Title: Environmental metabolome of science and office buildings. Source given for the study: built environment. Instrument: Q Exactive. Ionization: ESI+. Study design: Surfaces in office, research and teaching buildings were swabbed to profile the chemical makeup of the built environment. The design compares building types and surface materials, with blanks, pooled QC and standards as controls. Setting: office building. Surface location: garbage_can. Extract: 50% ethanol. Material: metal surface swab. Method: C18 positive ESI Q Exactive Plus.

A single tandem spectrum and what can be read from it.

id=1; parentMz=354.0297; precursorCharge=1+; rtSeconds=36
264.0343(100) = C8H10NO9+
354.0298(88) = C10H12NO13+ (precursor)
266.0499(86) = C8H12NO9+
292.0292(83) = C9H10NO10+
310.0403(75) = C9H12NO11+
282.0446(60) = C8H12NO10+
215.0579(56)
96.0806(56)
194.0291(55) = C5H8NO7+
252.0348(42) = C7H10NO9+
-> Best formula C10H11NO13 as [M+H]+; not identified further.
